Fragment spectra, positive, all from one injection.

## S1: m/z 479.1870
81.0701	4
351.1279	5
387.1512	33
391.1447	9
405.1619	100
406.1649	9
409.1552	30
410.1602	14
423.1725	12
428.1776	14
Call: No annotation. Retention time: 5.6 min.

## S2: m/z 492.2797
81.0700	20	C6H9+
91.0542	21	C7H7+
93.0698	20	C7H9+
95.0854	20	C7H11+
105.0698	25	C8H9+
119.0855	47	C9H11+
133.1011	43
147.1168	25	C11H15+
175.1481	100	C13H19+
235.1691	21	C15H23O2+
Call: Composition C23H42NO10+; not identified further. Class: Carboxylic acids and derivatives. (p = 0.97). Retention time: 5.6 min.

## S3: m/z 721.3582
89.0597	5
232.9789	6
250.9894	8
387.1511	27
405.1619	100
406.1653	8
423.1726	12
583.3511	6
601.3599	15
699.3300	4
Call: No annotation. Retention time: 5.5 min.

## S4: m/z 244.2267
57.0703	3
62.0604	5	C2H8NO+
87.0441	9	C4H7O2+
184.2059	14	C12H26N+ (loss of C2H4O2)
202.2164	100	C12H28NO+ (loss of C2H2O)
203.2200	6
226.2166	12	C14H28NO+ (loss of H2O)
244.2269	35	C14H30NO2+ precursor
Call: C14H30NO2+; most likely C14H29NO2 as [M+H]+. No structure assigned. Class: Carboxylic acids and derivatives. (p = 0.99). Retention time: 5.6 min.
Ranked candidates for C14H29NO2 [M+H]+: CCCCCCCCCCN(CCO)C(C)=O (in silico): 0.21; not listed: 0.79

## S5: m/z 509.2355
81.0699	10	C6H9+
95.0854	9	C7H11+
119.0854	9	C9H11+
133.1009	9
187.1479	10	C14H19+
247.1689	11	C16H23O2+
329.1716	22	C18H26NaO4+
389.1931	28
449.2140	39	C22H34NaO8+ (loss of C2H4O2)
509.2345	100	C24H38NaO10+ precursor
Call: C24H38NaO10+; most likely C24H38O10 as [M+Na]+. No structure assigned. (p = 0.92). Retention time: 5.6 min.

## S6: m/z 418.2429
81.0700	17	C6H9+
93.0699	16	C7H9+
105.0699	35	C8H9+
119.0855	36	C9H11+
121.1011	20	C9H13+
133.1011	20
161.1325	100	C12H17+
179.1430	28	C12H19O+
221.1537	22	C14H21O2+
389.1845	19
Call: C20H36NO8+; most likely C20H32O8 as [M+NH4]+. No structure assigned. (p = 0.97). Retention time: 5.6 min.

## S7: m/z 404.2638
81.0700	34	C6H9+
95.0855	34	C7H11+
107.0855	29	C8H11+
133.1011	32
135.1167	27	C10H15+
147.1168	25	C11H15+
149.1325	89	C11H17+
189.1637	100	C14H21+
207.1743	70	C14H23O+
267.1951	46	C16H27O3+
Call: C20H38NO7+; most likely C20H34O7 as [M+NH4]+. No structure assigned. (p = 0.98). Retention time: 5.6 min.

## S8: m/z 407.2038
79.0544	18	C6H7+
81.0700	19	C6H9+
93.0699	36	C7H9+
107.0855	47	C8H11+
121.1011	32	C9H13+
149.1325	100	C11H17+
150.1358	23
287.1612	20	C16H24NaO3+
347.1830	72	C18H28NaO5+ (loss of C2H4O2)
407.2037	100	C20H32NaO7+ precursor
Call: C20H32NaO7+; most likely C20H32O7 as [M+Na]+. No structure assigned. (p = 0.99). Retention time: 5.6 min.

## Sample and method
Source: Homo sapiens
MS platform: Q Exactive
Study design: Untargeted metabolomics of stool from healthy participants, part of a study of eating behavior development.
Method: C18 RP-UHPLC, Q Exactive, positive mode
Extract: ethanol-water (9:1)
Material: stool
Clinical group: healthy
Project: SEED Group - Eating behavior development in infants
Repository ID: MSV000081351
